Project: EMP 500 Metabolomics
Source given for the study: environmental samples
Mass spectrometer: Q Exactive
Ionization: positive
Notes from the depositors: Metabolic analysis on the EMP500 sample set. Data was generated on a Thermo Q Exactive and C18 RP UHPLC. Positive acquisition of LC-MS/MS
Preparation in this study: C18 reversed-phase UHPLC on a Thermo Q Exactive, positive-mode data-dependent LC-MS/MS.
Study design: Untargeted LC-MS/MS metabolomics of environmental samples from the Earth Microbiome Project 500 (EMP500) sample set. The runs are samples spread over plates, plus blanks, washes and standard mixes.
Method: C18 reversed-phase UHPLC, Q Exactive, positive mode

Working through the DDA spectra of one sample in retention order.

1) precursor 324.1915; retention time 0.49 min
Peak: 306.1804 / 999 "C16H24N3O3+ loss of H2O"; Peak: 261.1230 / 171 "C14H17N2O3+ loss of C2H9NO"; Peak: 289.1536 / 146 "C16H21N2O3+ loss of H2O + NH3"; Peak: 324.1918 / 83 "C16H26N3O4+ (precursor)"; Peak: 288.1700 / 81 "C16H22N3O2+ loss of 2 H2O"; Peak: 307.1835 / 67; Peak: 243.1125 / 55 "C14H15N2O2+ loss of C2H11NO2"; Peak: 114.0549 / 47 "C5H8NO2+";
Peak: 271.1436 / 47 "C16H19N2O2+ loss of 2 H2O + NH3"; Peak: 160.0605 / 39; Peak: 84.0444 / 36; Peak: 70.0654 / 35; Peak: 120.0807 / 35; Peak: 182.1176 / 32; Peak: 86.0965 / 29; Peak: 84.0808 / 24;
Peak: 128.0704 / 21; Peak: 142.0499 / 21
Annotation: C16H26N3O4+ fits the precursor and fragments; [M+H]+ of C16H25N3O4. Structure not assigned.

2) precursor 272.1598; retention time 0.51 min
Peak: 193.1335 / 999 "C11H17N2O+ loss of CH5NO3"; Peak: 70.0654 / 896 "C4H8N+"; Peak: 211.1441 / 694 "C11H19N2O2+ loss of CH3NO2"; Peak: 116.0706 / 483 "C5H10NO2+ loss of C7H12N2O2"; Peak: 127.0866 / 475 "C6H11N2O+ loss of C6H11NO3"; Peak: 155.0815 / 326 "C7H11N2O2+ loss of C5H11NO2"; Peak: 194.1175 / 314 "C11H16NO2+ loss of CH6N2O2"; Peak: 176.1069 / 274 "C11H14NO+ loss of CH8N2O3";
Peak: 112.0757 / 269 "C6H10NO+ loss of C6H12N2O3"; Peak: 86.0965 / 212 "C5H12N+ loss of C7H10N2O4"; Peak: 173.0921 / 186 "C7H13N2O3+ loss of C5H9NO"; Peak: 72.0810 / 174 "C4H10N+"; Peak: 129.1022 / 157 "C6H13N2O+ loss of C6H9NO3"; Peak: 215.1392 / 152 "C10H19N2O3+ loss of C2H3NO"; Peak: 272.1605 / 133 "C12H22N3O4+ (precursor)"; Peak: 100.0757 / 122 "C5H10NO+ loss of C7H12N2O3";
Peak: 148.0756 / 116 "C9H10NO+ loss of C3H12N2O3"; Peak: 181.1335 / 78 "C10H17N2O+ loss of C2H5NO3"; Peak: 142.0863 / 69 "C7H12NO2+ loss of C5H10N2O2"; Peak: 255.1324 / 62; Peak: 128.0704 / 62 "C6H10NO2+ loss of C6H12N2O2"; Peak: 84.0809 / 57 "C5H10N+ loss of C7H12N2O4"
Annotation: Likely formula C12H21N3O4 ([M+H]+, ion C12H22N3O4+). (p = 0.89).
Chance of each structure for C12H21N3O4 [M+H]+: Gly-Val-Pro, CC(C)C(NC(=O)CN)C(=O)N1CCCC1C(=O)O 45%; Gly-Pro-Val, CC(C)C(NC(=O)C1CCCN1C(=O)CN)C(=O)O 7%; something else 48%

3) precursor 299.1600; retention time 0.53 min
Peak: 281.1489 / 999 "C14H21N2O4+ loss of H2O"; Peak: 237.1596 / 574 "C13H21N2O2+ loss of CH2O3"; Peak: 70.0654 / 532 "C4H8N+"; Peak: 138.0913 / 511 "C8H12NO+ loss of C6H11NO4"; Peak: 110.0964 / 430 "C7H12N+ loss of C7H11NO5"; Peak: 86.0965 / 394 "C5H12N+"; Peak: 120.0808 / 335 "C8H10N+ loss of C6H13NO5"; Peak: 193.1335 / 302 "C11H17N2O+ loss of C3H6O4";
Peak: 219.1492 / 296 "C13H19N2O+ loss of CH4O4"; Peak: 263.1380 / 277 "C14H19N2O3+ loss of 2 H2O"; Peak: 116.0706 / 206 "C5H10NO2+ loss of C9H13NO3"; Peak: 96.0807 / 201 "C6H10N+"; Peak: 202.1227 / 182 "C13H16NO+ loss of CH7NO4"; Peak: 72.0810 / 169 "C4H10N+"; Peak: 152.0568 / 159; Peak: 112.0757 / 152 "C6H10NO+ loss of C8H13NO4";
Peak: 234.1123 / 145 "C13H16NO3+ loss of CH7NO2"; Peak: 126.0913 / 142 "C7H12NO+ loss of C7H11NO4"; Peak: 110.0712 / 132; Peak: 217.1335 / 130 "C13H17N2O+ loss of CH6O4"; Peak: 262.1070 / 120; Peak: 280.1174 / 118
Annotation: Tentative composition C14H23N2O5+. (p = 0.78)

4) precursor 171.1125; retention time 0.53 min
Peak: 86.0964 / 999 "C5H12N+ loss of C3H3NO2"; Peak: 143.1178 / 260 "C7H15N2O+ loss of CO"; Peak: 113.0596 / 195 "C6H9O2+ loss of C2H6N2"; Peak: 75.0554 / 85 "C2H7N2O+ loss of C6H8O"; Peak: 72.0810 / 31; Peak: 70.0653 / 31; Peak: 117.0545 / 30; Peak: 69.0701 / 29;
Peak: 110.0712 / 27; Peak: 89.0709 / 26; Peak: 87.0996 / 24; Peak: 81.0335 / 23; Peak: 148.9770 / 21; Peak: 84.0808 / 21; Peak: 171.1128 / 20 "C8H15N2O2+ (precursor)"
Annotation: The ion is C8H15N2O2+. (p = 1.00).
Chance of each structure: Gly-Ile, CCC(C)C(NC(=O)CN)C(=O)O as [M+H-H2O]+ 30%; CCC(C)C1NC(=O)CNC1=O as [M+H]+ 7%; Gly-Leu, CC(C)CC(NC(=O)CN)C(=O)O as [M+H-H2O]+ 3%; something else 60%

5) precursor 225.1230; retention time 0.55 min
Peak: 225.1234 / 999 "C11H17N2O3+ (precursor)"; Peak: 112.0757 / 918 "C6H10NO+ loss of C5H7NO2"; Peak: 88.0393 / 273 "C3H6NO2+ loss of C8H11NO"; Peak: 179.1178 / 247 "C10H15N2O+ loss of CH2O2"; Peak: 88.0757 / 104 "C4H10NO+ loss of C7H7NO2"; Peak: 207.1126 / 92 "C11H15N2O2+ loss of H2O"; Peak: 84.0808 / 51 "C5H10N+ loss of C6H7NO3"; Peak: 180.1020 / 50 "C10H14NO2+ loss of CH3NO";
Peak: 60.0448 / 50 "C2H6NO+ loss of C9H11NO2"; Peak: 120.0807 / 48 "C8H10N+ loss of C3H7NO3"; Peak: 70.0654 / 45 "C4H8N+ loss of C7H9NO3"; Peak: 86.0965 / 44 "C5H12N+ loss of C6H5NO3"; Peak: 114.0550 / 43 "C5H8NO2+ loss of C6H9NO"; Peak: 207.1489 / 40; Peak: 178.0861 / 39 "C10H12NO2+ loss of CH5NO"; Peak: 113.0790 / 24;
Peak: 89.0425 / 22; Peak: 84.0445 / 20; Peak: 96.0807 / 20; Peak: 137.0457 / 20
Annotation: The ion is C11H17N2O3+. (p = 1.00)

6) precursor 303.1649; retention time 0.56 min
Peak: 86.0964 / 999 "C5H12N+"; Peak: 127.0501 / 301 "C5H7N2O2+ loss of C7H16N2O3"; Peak: 185.1647 / 228 "C10H21N2O+ loss of C2H2N2O4"; Peak: 72.0810 / 225 "C4H10N+"; Peak: 172.0715 / 181 "C6H10N3O3+ loss of C6H13NO2"; Peak: 240.1341 / 175 "C11H18N3O3+ loss of CH5NO2"; Peak: 132.1018 / 155 "C6H14NO2+ loss of C6H9N3O3"; Peak: 183.1127 / 135 "C9H15N2O2+ loss of C3H8N2O3";
Peak: 157.1335 / 134 "C8H17N2O+ loss of C4H6N2O4"; Peak: 116.0705 / 129 "C5H10NO2+ loss of C7H13N3O3"; Peak: 231.1127 / 129; Peak: 155.0450 / 126 "C6H7N2O3+ loss of C6H16N2O2"; Peak: 201.1231 / 113 "C9H17N2O3+ loss of C3H6N2O2"; Peak: 187.1439 / 111 "C9H19N2O2+ loss of C3H4N2O3"; Peak: 159.1127 / 89 "C7H15N2O2+ loss of C5H8N2O3"; Peak: 70.0653 / 86 "C4H8N+";
Peak: 213.1597 / 76 "C11H21N2O2+ loss of CH2N2O3"; Peak: 110.0712 / 69 "C5H8N3+ loss of C7H15NO5"; Peak: 215.1390 / 62 "C10H19N2O3+ loss of C2H4N2O2"; Peak: 121.0283 / 58 "C7H5O2+ loss of C5H18N4O3"; Peak: 189.1232 / 58 "C8H17N2O3+ loss of C4H6N2O2"; Peak: 143.1177 / 52 "C7H15N2O+ loss of C5H8N2O4"
Annotation: Likely formula C12H22N4O5 ([M+H]+, ion C12H23N4O5+). (p = 0.95)

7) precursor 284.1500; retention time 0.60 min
Peak: 266.1383 / 999 "C14H20NO4+ loss of H2O"; Peak: 105.0698 / 420 "C8H9+ loss of C6H13NO5"; Peak: 134.0963 / 265 "C9H12N+ loss of C5H10O5"; Peak: 248.1279 / 124 "C14H18NO3+ loss of 2 H2O"; Peak: 267.1414 / 65; Peak: 284.1485 / 64 "C14H22NO5+ (precursor)"; Peak: 58.0655 / 56; Peak: 70.0653 / 53;
Peak: 122.0964 / 37 "C8H12N+ loss of C6H10O5"; Peak: 152.0566 / 36; Peak: 89.0597 / 22; Peak: 86.0964 / 22; Peak: 96.0807 / 21; Peak: 140.0705 / 20
Annotation: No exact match. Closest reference: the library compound, OCC(O)C(O)C(O)C(CO)NCCc1ccccc1 ([M+H]+ 286.1649), shifted by -2.0157 (-H2). (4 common, 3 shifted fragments) Ion C14H22NO5+, neutral C14H21NO5. Suggests two fewer hydrogens (one more ring or double bond). The scaffold is a hypothesis.

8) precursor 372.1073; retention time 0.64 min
Peak: 163.0628 / 999 "C9H9NO2+•"; Peak: 372.1077 / 570 "C19H18NO7+ (precursor)"; Peak: 162.0550 / 383 "C9H8NO2+"; Peak: 264.1015 / 373 "C17H14NO2+ loss of C2H4O5"; Peak: 326.1019 / 358 "C18H16NO5+ loss of CH2O2"; Peak: 290.0805 / 260 "C18H12NO3+ loss of CH6O4"; Peak: 308.0908 / 250 "C18H14NO4+ loss of CH2O2 + H2O"; Peak: 282.1119 / 149 "C17H16NO3+ loss of C2H2O4";
Peak: 96.0807 / 141 "C6H10N+"; Peak: 253.0857 / 119 "C16H13O3+ loss of C3H5NO4"; Peak: 86.0965 / 115; Peak: 147.0764 / 101; Peak: 164.0703 / 97 "C9H10NO2+"; Peak: 122.0964 / 95 "C8H12N+"; Peak: 246.0910 / 92 "C17H12NO+ loss of C2H6O6"; Peak: 91.0542 / 87 "C7H7+";
Peak: 70.0654 / 84 "C4H8N+"; Peak: 105.0699 / 79 "C8H9+"; Peak: 298.1066 / 78 "C17H16NO4+ loss of C2H2O3"; Peak: 225.0911 / 48 "C15H13O2+ loss of C4H5NO5"; Peak: 105.0334 / 46 "C7H5O+"; Peak: 89.0596 / 46 "C4H9O2+"
Annotation: Formula C19H17NO7 ([M+H]+), rings plus double bonds: 12. No structure assigned.

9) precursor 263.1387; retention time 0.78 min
Peak: 105.0698 / 999 "C8H9+ loss of C6H10N2O3"; Peak: 122.0963 / 458 "C8H12N+ loss of C6H7NO3"; Peak: 263.1382 / 437 "C14H19N2O3+ (precursor)"; Peak: 86.0964 / 411 "C5H12N+ loss of C9H7NO3"; Peak: 245.1280 / 388 "C14H17N2O2+ loss of H2O"; Peak: 128.0705 / 381 "C6H10NO2+ loss of C8H9NO"; Peak: 215.1180 / 152 "C13H15N2O+ loss of CH4O2"; Peak: 246.1593 / 92;
Peak: 87.0997 / 89; Peak: 132.1017 / 67 "C6H14NO2+ loss of C8H5NO"; Peak: 84.0444 / 64 "C4H6NO+ loss of C10H13NO2"; Peak: 112.0756 / 59 "C6H10NO+ loss of C8H9NO2"; Peak: 133.1053 / 58; Peak: 202.0975 / 49; Peak: 70.0654 / 47 "C4H8N+ loss of C10H11NO3"; Peak: 72.0809 / 47 "C4H10N+ loss of C10H9NO3";
Peak: 100.0756 / 39; Peak: 217.1333 / 36; Peak: 114.0548 / 34; Peak: 120.0806 / 33; Peak: 106.0731 / 33; Peak: 96.0807 / 33
Annotation: Tentative composition C14H19N2O3+. (p = 0.80)

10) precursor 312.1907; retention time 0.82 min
Peak: 70.0654 / 999 "C4H8N+"; Peak: 169.1335 / 939 "C9H17N2O+ loss of C6H9NO3"; Peak: 197.1284 / 496 "C10H17N2O2+ loss of C5H9NO2"; Peak: 116.0705 / 336 "C5H10NO2+ loss of C10H16N2O2"; Peak: 312.1906 / 148 "C15H26N3O4+ (precursor)"; Peak: 72.0810 / 92 "C4H10N+"; Peak: 213.1235 / 91 "C10H17N2O3+ loss of C5H9NO"; Peak: 219.0513 / 90;
Peak: 110.0712 / 87 "C5H8N3+"; Peak: 73.0286 / 86 "C3H5O2+"; Peak: 61.0110 / 85; Peak: 89.0596 / 83; Peak: 96.0808 / 77 "C6H10N+"; Peak: 136.0757 / 77 "C8H10NO+ loss of C7H16N2O3"; Peak: 86.0965 / 66 "C5H12N+"; Peak: 250.1085 / 49;
Peak: 133.0857 / 45; Peak: 170.1370 / 42; Peak: 215.1395 / 42 "C10H19N2O3+ loss of C5H7NO"; Peak: 84.0808 / 40 "C5H10N+"; Peak: 265.0558 / 40; Peak: 156.0764 / 38
Annotation: Likely formula C15H25N3O4 ([M+H]+, ion C15H26N3O4+). (p = 0.95).
Chance of each structure for C15H25N3O4 [M+H]+: Pro-Val-Pro, CC(C)C(NC(=O)C1CCCN1)C(=O)N1CCCC1C(=O)O 30%; Val-pro-pro, CC(C)C(N)C(=O)N1CCCC1C(=O)N1CCCC1C(=O)O 12%; something else 58%

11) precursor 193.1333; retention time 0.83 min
Peak: 193.1335 / 999 "C11H17N2O+ (precursor)"; Peak: 176.1070 / 111 "C11H14NO+ loss of NH3"; Peak: 94.0651 / 69 "C6H8N+ loss of C5H9NO"; Peak: 175.1228 / 48 "C11H15N2+ loss of H2O"; Peak: 148.0755 / 45 "C9H10NO+ loss of C2H7N"; Peak: 105.0699 / 44 "C8H9+ loss of C3H8N2O"; Peak: 162.1150 / 42 "C10H14N2+•"; Peak: 70.0654 / 36 "C4H8N+ loss of C7H9NO";
Peak: 135.0440 / 25; Peak: 134.0964 / 24 "C9H12N+ loss of C2H5NO"; Peak: 165.1386 / 22 "C10H17N2+ loss of CO"; Peak: 96.0807 / 21 "C6H10N+ loss of C5H7NO"; Peak: 86.0964 / 19 "C5H12N+ loss of C6H5NO"; Peak: 165.1021 / 18 "C9H13N2O+ loss of C2H4"; Peak: 164.1071 / 18 "C10H14NO+ loss of CH3N"; Peak: 58.0656 / 18 "C3H8N+ loss of C8H9NO";
Peak: 150.0915 / 18 "C9H12NO+ loss of C2H5N"; Peak: 151.1227 / 15 "C9H15N2+ loss of C2H2O"; Peak: 164.9845 / 15; Peak: 124.0756 / 14 "C7H10NO+ loss of C4H7N"; Peak: 148.1121 / 12 "C10H14N+ loss of CH3NO"; Peak: 116.0707 / 11
Annotation: The ion is C11H17N2O+. (p = 0.98)

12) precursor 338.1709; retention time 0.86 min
Peak: 120.0807 / 999 "C8H10N+"; Peak: 320.1606 / 421 "C16H22N3O4+ loss of H2O"; Peak: 235.1077 / 359 "C12H15N2O3+ loss of C4H9NO2"; Peak: 166.0863 / 202 "C9H12NO2+ loss of C7H12N2O3"; Peak: 188.0707 / 181 "C11H10NO2+ loss of C5H14N2O3"; Peak: 191.1177 / 162 "C11H15N2O+ loss of C5H9NO4"; Peak: 267.1015 / 158; Peak: 290.1491 / 148 "C15H20N3O3+ loss of CH4O2";
Peak: 127.0502 / 147 "C5H7N2O2+"; Peak: 229.0969 / 139 "C13H13N2O2+ loss of C3H11NO3"; Peak: 86.0965 / 133 "C5H12N+"; Peak: 338.1700 / 129 "C16H24N3O5+ (precursor)"; Peak: 70.0653 / 112 "C4H8N+"; Peak: 273.1229 / 104 "C15H17N2O3+ loss of CH7NO2"; Peak: 177.1024 / 100 "C10H13N2O+ loss of C6H11NO4"; Peak: 130.0650 / 94 "C9H8N+";
Peak: 146.0598 / 91 "C9H8NO+ loss of C7H16N2O4"; Peak: 302.0994 / 88; Peak: 72.0810 / 84 "C4H10N+"; Peak: 129.1022 / 80 "C6H13N2O+"; Peak: 175.0866 / 80 "C10H11N2O+ loss of C6H13NO4"; Peak: 198.0440 / 74
Annotation: Likely formula C16H23N3O5 ([M+H]+, ion C16H24N3O5+). (p = 0.71).
Chance of each structure for C16H23N3O5 [M+H]+: Thr-Ala-Phe, CC(NC(=O)C(N)C(C)O)C(=O)NC(Cc1ccccc1)C(=O)O 5%; Ala-Phe-Thr, CC(N)C(=O)NC(Cc1ccccc1)C(=O)NC(C(=O)O)C(C)O 4%; Phe-Thr-Ala, CC(NC(=O)C(NC(=O)C(N)Cc1ccccc1)C(C)O)C(=O)O 4%; Ala-Thr-Phe, CC(N)C(=O)NC(C(=O)NC(Cc1ccccc1)C(=O)O)C(C)O 3%; something else 84%

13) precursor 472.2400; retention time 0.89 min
Peak: 70.0654 / 999 "C4H8N+"; Peak: 231.0975 / 452 "C9H15N2O5+"; Peak: 129.1022 / 377 "C6H13N2O+"; Peak: 86.0965 / 342 "C5H12N+"; Peak: 215.1391 / 173 "C10H19N2O3+"; Peak: 245.1123 / 150 "C10H17N2O5+"; Peak: 187.1076 / 144 "C8H15N2O3+"; Peak: 155.0816 / 138 "C7H11N2O2+";
Peak: 244.1293 / 134 "C10H18N3O4+"; Peak: 116.0706 / 134 "C5H10NO2+"; Peak: 229.1546 / 121 "C11H21N2O3+"; Peak: 72.0810 / 113 "C4H10N+"; Peak: 230.1139 / 112 "C9H16N3O4+"; Peak: 84.0808 / 112 "C5H10N+"; Peak: 201.1230 / 110 "C9H17N2O3+"; Peak: 188.0709 / 76 "C11H10NO2+";
Peak: 147.0766 / 73 "C5H11N2O3+"; Peak: 110.0712 / 65 "C5H8N3+"; Peak: 173.0921 / 59 "C7H13N2O3+"; Peak: 127.0864 / 54 "C6H11N2O+"; Peak: 213.0869 / 49 "C9H13N2O4+"; Peak: 197.1282 / 46 "C10H17N2O2+"
Annotation: Likely formula C20H33N5O8 ([M+H]+, ion C20H34N5O8+). (p = 0.94)

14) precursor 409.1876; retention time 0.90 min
Peak: 188.0706 / 999 "C11H10NO2+"; Peak: 205.0972 / 289 "C11H13N2O2+"; Peak: 146.0600 / 184 "C9H8NO+"; Peak: 120.0807 / 74 "C8H10N+"; Peak: 235.1076 / 58 "C12H15N2O3+ loss of C10H10N2O"; Peak: 189.0738 / 49; Peak: 136.0757 / 40 "C8H10NO+"; Peak: 213.1234 / 31;
Peak: 159.0917 / 31; Peak: 70.0654 / 28; Peak: 144.0806 / 27; Peak: 86.0965 / 26
Annotation: The ion is C22H25N4O4+. (p = 0.99).
Chance of each structure for C11H12N2O2 [2M+H]+: Tryptophan, NC(Cc1c[nH]c2ccccc12)C(=O)O 30%; something else 70%

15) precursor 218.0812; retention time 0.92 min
Peak: 218.0812 / 999 "C12H12NO3+ (precursor)"; Peak: 172.0756 / 607 "C11H10NO+ loss of CH2O2"; Peak: 145.0647 / 211 "C10H9O+ loss of C2H3NO2"; Peak: 173.1073 / 211; Peak: 86.0965 / 122; Peak: 144.0807 / 102 "C10H10N+ loss of C2H2O3"; Peak: 200.1283 / 95; Peak: 200.0706 / 62 "C12H10NO2+ loss of H2O";
Peak: 145.0759 / 57; Peak: 137.0598 / 56 "C8H9O2+ loss of C4H3NO"; Peak: 72.0810 / 51; Peak: 174.1108 / 47; Peak: 70.0653 / 46 "C4H8N+ loss of C8H4O3"; Peak: 158.0833 / 43; Peak: 120.0807 / 39 "C8H10N+ loss of C4H2O3"; Peak: 146.0594 / 36 "C9H8NO+ loss of C3H4O2";
Peak: 171.0918 / 36; Peak: 105.0699 / 34 "C8H9+ loss of C4H3NO3"; Peak: 117.0697 / 33 "C9H9+ loss of C3H3NO3"; Peak: 116.0705 / 32; Peak: 130.0651 / 30 "C9H8N+ loss of C3H4O3"; Peak: 173.0790 / 27
Annotation: The ion is C12H12NO3+. (p = 0.99)

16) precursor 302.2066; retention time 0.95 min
Peak: 86.0965 / 999 "C5H12N+"; Peak: 199.1804 / 238 "C11H23N2O+ loss of C3H5NO3"; Peak: 185.1648 / 223 "C10H21N2O+ loss of C4H7NO3"; Peak: 72.0810 / 212 "C4H10N+"; Peak: 116.0705 / 167 "C5H10NO2+ loss of C9H18N2O2"; Peak: 189.1233 / 96 "C8H17N2O3+ loss of C6H11NO"; Peak: 213.1596 / 77; Peak: 159.1128 / 77;
Peak: 227.1753 / 66; Peak: 70.0654 / 53 "C4H8N+"; Peak: 87.0996 / 26; Peak: 69.0702 / 22 "C5H9+"
Annotation: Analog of H-Leu-Ile-OH (CCC(C)C(NC(=O)C(N)CC(C)C)C(=O)O); mass difference +57.0215, +C2H3NO. 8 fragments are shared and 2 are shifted. That gives C14H27N3O4 ([M+H]+). The scaffold is a hypothesis.

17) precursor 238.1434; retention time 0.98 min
Peak: 194.1175 / 999 "C11H16NO2+ loss of C2H4O"; Peak: 105.0699 / 781 "C8H9+ loss of C5H11NO3"; Peak: 238.1436 / 579 "C13H20NO3+ (precursor)"; Peak: 102.0549 / 357 "C4H8NO2+ loss of C9H12O"; Peak: 220.1332 / 343 "C13H18NO2+ loss of H2O"; Peak: 120.0807 / 166 "C8H10N+ loss of C5H10O3"; Peak: 166.0862 / 139 "C9H12NO2+ loss of C4H8O"; Peak: 176.1069 / 117 "C11H14NO+ loss of C2H6O2";
Peak: 89.0597 / 106; Peak: 192.1019 / 88 "C11H14NO2+ loss of C2H6O"; Peak: 131.0731 / 57; Peak: 195.1210 / 53; Peak: 211.1441 / 46; Peak: 56.0499 / 42 "C3H6N+ loss of C10H14O3"; Peak: 106.0732 / 40; Peak: 132.0813 / 38;
Peak: 86.0965 / 38; Peak: 146.0598 / 38; Peak: 133.0859 / 34; Peak: 72.0810 / 34; Peak: 84.0807 / 32; Peak: 107.0491 / 30
Annotation: Likely formula C13H19NO3 ([M+H]+, ion C13H20NO3+). (p = 0.91)

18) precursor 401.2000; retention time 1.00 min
Peak: 70.0654 / 999 "C4H8N+"; Peak: 86.0965 / 521 "C5H12N+"; Peak: 231.0972 / 455 "C9H15N2O5+ loss of C8H14N2O2"; Peak: 173.0921 / 353 "C7H13N2O3+"; Peak: 72.0810 / 295 "C4H10N+"; Peak: 143.1179 / 246 "C7H15N2O+"; Peak: 116.0705 / 202 "C5H10NO2+"; Peak: 215.1391 / 148 "C10H19N2O3+ loss of C7H10N2O4";
Peak: 171.1127 / 83 "C8H15N2O2+"; Peak: 155.0816 / 82 "C7H11N2O2+"; Peak: 201.1231 / 77 "C9H17N2O3+"; Peak: 110.0713 / 77 "C5H8N3+"; Peak: 187.1075 / 75 "C8H15N2O3+"; Peak: 133.0609 / 75 "C4H9N2O3+"; Peak: 127.0866 / 72 "C6H11N2O+"; Peak: 96.0809 / 57 "C6H10N+";
Peak: 118.0861 / 54 "C5H12NO2+"; Peak: 217.1185 / 51 "C9H17N2O4+ loss of C8H12N2O3"; Peak: 129.1021 / 47 "C6H13N2O+"; Peak: 213.0872 / 43 "C9H13N2O4+ loss of C8H16N2O3"; Peak: 84.0807 / 41 "C5H10N+"; Peak: 227.1390 / 40 "C11H19N2O3+ loss of C6H10N2O4"
Annotation: Likely formula C17H28N4O7 ([M+H]+, ion C17H29N4O7+). (p = 0.96)

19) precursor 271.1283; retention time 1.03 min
Peak: 181.1334 / 999 "C10H17N2O+ loss of C2H2O4"; Peak: 209.1284 / 340 "C11H17N2O2+ loss of CH2O3"; Peak: 164.1069 / 309 "C10H14NO+ loss of C2H5NO4"; Peak: 192.1018 / 259 "C11H14NO2+ loss of CH5NO3"; Peak: 163.1229 / 124 "C10H15N2+ loss of C2H4O5"; Peak: 116.0705 / 94 "C5H10NO2+ loss of C7H9NO3"; Peak: 191.1176 / 84 "C11H15N2O+ loss of CH4O4"; Peak: 140.0705 / 72 "C7H10NO2+ loss of C5H9NO3";
Peak: 86.0965 / 70 "C5H12N+ loss of C7H7NO5"; Peak: 70.0654 / 61 "C4H8N+"; Peak: 182.1366 / 57; Peak: 72.0810 / 53 "C4H10N+ loss of C8H9NO5"; Peak: 129.1022 / 39; Peak: 182.1175 / 29; Peak: 210.1121 / 26; Peak: 136.0759 / 26;
Peak: 114.0549 / 26; Peak: 164.0705 / 25; Peak: 136.1121 / 24; Peak: 210.1318 / 23; Peak: 253.1193 / 21
Annotation: The ion is C12H19N2O5+. (p = 0.98)

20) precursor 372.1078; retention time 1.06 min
Peak: 163.0627 / 999 "C9H9NO2+•"; Peak: 372.1074 / 607 "C19H18NO7+ (precursor)"; Peak: 162.0549 / 394 "C9H8NO2+"; Peak: 86.0964 / 381; Peak: 326.1022 / 376 "C18H16NO5+ loss of CH2O2"; Peak: 264.1013 / 363 "C17H14NO2+ loss of C2H4O5"; Peak: 70.0654 / 297 "C4H8N+"; Peak: 89.0596 / 297 "C4H9O2+";
Peak: 308.0907 / 282 "C18H14NO4+ loss of CH2O2 + H2O"; Peak: 290.0802 / 270 "C18H12NO3+ loss of CH6O4"; Peak: 147.0764 / 240; Peak: 72.0811 / 238 "C4H10N+"; Peak: 133.0858 / 197; Peak: 282.1119 / 174 "C17H16NO3+ loss of C2H2O4"; Peak: 298.1061 / 160 "C17H16NO4+ loss of C2H2O3"; Peak: 96.0807 / 159 "C6H10N+";
Peak: 173.0920 / 144; Peak: 116.0706 / 140 "C5H10NO2+"; Peak: 253.0854 / 136 "C16H13O3+ loss of C3H5NO4"; Peak: 130.0499 / 120 "C5H8NO3+"; Peak: 225.0909 / 116 "C15H13O2+ loss of C4H5NO5"; Peak: 73.0287 / 100 "C3H5O2+"
Annotation: Ion C19H18NO7+; neutral C19H17NO7, RDBE 12; structure open.

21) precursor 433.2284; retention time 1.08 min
Peak: 86.0964 / 999 "C5H12N+"; Peak: 72.0810 / 914 "C4H10N+"; Peak: 102.0548 / 280 "C4H8NO2+"; Peak: 201.1232 / 276 "C9H17N2O3+"; Peak: 187.1076 / 200 "C8H15N2O3+"; Peak: 132.1019 / 185 "C6H14NO2+"; Peak: 159.0766 / 169 "C6H11N2O3+"; Peak: 70.0654 / 153 "C4H8N+";
Peak: 229.1180 / 150 "C10H17N2O4+"; Peak: 302.0974 / 144 "C11H16N3O7+ loss of C7H17NO"; Peak: 187.0714 / 142 "C7H11N2O4+"; Peak: 247.1291 / 141 "C10H19N2O5+ loss of C8H14N2O3"; Peak: 173.0556 / 119 "C6H9N2O4+"; Peak: 217.0820 / 115 "C8H13N2O5+"; Peak: 141.0657 / 104 "C6H9N2O2+"; Peak: 84.0445 / 103 "C4H6NO+";
Peak: 173.1282 / 98 "C8H17N2O2+"; Peak: 159.1128 / 92 "C7H15N2O2+"; Peak: 88.0393 / 89 "C3H6NO2+"; Peak: 243.1334 / 87 "C11H19N2O4+ loss of C7H14N2O4"; Peak: 197.1283 / 83 "C10H17N2O2+"; Peak: 215.1028 / 75 "C9H15N2O4+"
Annotation: Likely formula C18H32N4O8 ([M+H]+, ion C18H33N4O8+). Likely class: Polypeptides. (p = 0.96).
Chance of each structure for C18H32N4O8 [M+H]+: Asp-Leu-Val-Ser, CC(C)CC(NC(=O)C(N)CC(=O)O)C(=O)NC(C(=O)NC(CO)C(=O)O)C(C)C 8%; CC(C)CC(NC(=O)C(CC(=O)O)NC(=O)C(N)C(C)C)C(=O)NC(CO)C(=O)O (in silico) 3%; something else 89%

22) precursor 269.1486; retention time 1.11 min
Peak: 158.0811 / 999 "C7H12NO3+ loss of C6H9NO"; Peak: 269.1486 / 696 "C13H21N2O4+ (precursor)"; Peak: 112.0756 / 472 "C6H10NO+ loss of C7H11NO3"; Peak: 126.0549 / 418 "C6H8NO2+ loss of C7H13NO2"; Peak: 209.1284 / 404 "C11H17N2O2+ loss of C2H4O2"; Peak: 179.1178 / 298 "C10H15N2O+ loss of C3H6O3"; Peak: 252.1229 / 284 "C13H18NO4+ loss of NH3"; Peak: 192.1017 / 242 "C11H14NO2+ loss of C2H7NO2";
Peak: 110.0713 / 237; Peak: 70.0654 / 230 "C4H8N+ loss of C9H13NO4"; Peak: 80.0495 / 197 "C5H6N+ loss of C8H15NO4"; Peak: 234.1124 / 188 "C13H16NO3+ loss of H2O + NH3"; Peak: 251.1375 / 183; Peak: 86.0964 / 139 "C5H12N+ loss of C8H9NO4"; Peak: 156.0770 / 130; Peak: 140.0000 / 113;
Peak: 191.1179 / 112 "C11H15N2O+ loss of C2H6O3"; Peak: 140.0703 / 108 "C7H10NO2+ loss of C6H11NO2"; Peak: 72.0810 / 103 "C4H10N+ loss of C9H11NO4"; Peak: 96.0807 / 90 "C6H10N+ loss of C7H11NO4"; Peak: 137.0459 / 85; Peak: 132.0653 / 84 "C5H10NO3+ loss of C8H11NO"
Annotation: Tentative composition C13H21N2O4+. (p = 0.73)

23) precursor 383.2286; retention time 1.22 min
Peak: 213.1234 / 999 "C10H17N2O3+ loss of C8H14N2O2"; Peak: 70.0654 / 585 "C4H8N+"; Peak: 116.0705 / 170 "C5H10NO2+"; Peak: 110.0712 / 130 "C5H8N3+"; Peak: 72.0810 / 103 "C4H10N+"; Peak: 86.0966 / 96 "C5H12N+"; Peak: 96.0807 / 70 "C6H10N+"; Peak: 143.1179 / 65 "C7H15N2O+";
Peak: 120.0807 / 60 "C8H10N+"; Peak: 214.1269 / 50; Peak: 223.1554 / 46 "C11H19N4O+ loss of C7H12O4"; Peak: 114.0661 / 44 "C4H8N3O+"; Peak: 156.0767 / 41 "C6H10N3O2+"; Peak: 166.0858 / 40; Peak: 244.1283 / 35; Peak: 251.1508 / 34;
Peak: 144.0804 / 31; Peak: 173.0927 / 29; Peak: 74.0604 / 28; Peak: 171.1124 / 27; Peak: 84.0445 / 27; Peak: 84.0808 / 22
Annotation: Likely formula C18H30N4O5 ([M+H]+, ion C18H31N4O5+). (p = 0.93)

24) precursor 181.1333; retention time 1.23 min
Peak: 181.1335 / 999 "C10H17N2O+ (precursor)"; Peak: 120.0808 / 481 "C8H10N+ loss of C2H7NO"; Peak: 164.1070 / 280 "C10H14NO+ loss of NH3"; Peak: 136.0755 / 209 "C8H10NO+ loss of C2H7N"; Peak: 84.0808 / 205 "C5H10N+ loss of C5H7NO"; Peak: 135.0804 / 185 "C9H11O+ loss of CH6N2"; Peak: 72.0811 / 154 "C4H10N+ loss of C6H7NO"; Peak: 111.9683 / 103;
Peak: 111.0439 / 103; Peak: 121.0842 / 97; Peak: 86.0965 / 93 "C5H12N+ loss of C5H5NO"; Peak: 105.0698 / 91 "C8H9+ loss of C2H8N2O"; Peak: 163.1230 / 85 "C10H15N2+ loss of H2O"; Peak: 123.0439 / 75; Peak: 165.0546 / 69; Peak: 129.9788 / 50;
Peak: 121.0650 / 42 "C8H9O+ loss of C2H8N2"; Peak: 129.1022 / 42 "C6H13N2O+ loss of C4H4"; Peak: 147.0439 / 35; Peak: 119.0491 / 34; Peak: 136.1115 / 33 "C9H14N+ loss of CH3NO"; Peak: 136.0843 / 32
Annotation: The ion is C10H17N2O+. (p = 0.97)

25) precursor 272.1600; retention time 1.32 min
Peak: 166.0863 / 999 "C9H12NO2+ loss of C3H10N2O2"; Peak: 212.0917 / 861 "C10H14NO4+ loss of C2H8N2"; Peak: 86.0965 / 821 "C5H12N+ loss of C7H10N2O4"; Peak: 181.1334 / 687 "C10H17N2O+ loss of C2H5NO3"; Peak: 70.0654 / 643 "C4H8N+"; Peak: 213.1234 / 430 "C10H17N2O3+ loss of C2H5NO"; Peak: 209.1285 / 399 "C11H17N2O2+ loss of CH5NO2"; Peak: 72.0810 / 394 "C4H10N+";
Peak: 69.0701 / 272 "C5H9+"; Peak: 110.0236 / 272 "C5H4NO2+ loss of C7H18N2O2"; Peak: 113.0709 / 250 "C5H9N2O+ loss of C7H13NO3"; Peak: 187.1078 / 238 "C8H15N2O3+ loss of C4H7NO"; Peak: 141.1023 / 231 "C7H13N2O+ loss of C5H9NO3"; Peak: 227.1392 / 223 "C11H19N2O3+ loss of CH3NO"; Peak: 114.0549 / 222 "C5H8NO2+ loss of C7H14N2O2"; Peak: 229.1180 / 183 "C10H17N2O4+ loss of C2H5N";
Peak: 84.0809 / 169 "C5H10N+ loss of C7H12N2O4"; Peak: 164.1070 / 168 "C10H14NO+ loss of C2H8N2O3"; Peak: 116.0707 / 163 "C5H10NO2+ loss of C7H12N2O2"; Peak: 175.1188 / 155; Peak: 192.1017 / 146 "C11H14NO2+ loss of CH8N2O2"; Peak: 96.0443 / 140 "C5H6NO+ loss of C7H16N2O3"
Annotation: Likely formula C12H21N3O4 ([M+H]+, ion C12H22N3O4+). Likely class: Carboxylic acids and derivatives. (p = 0.85)
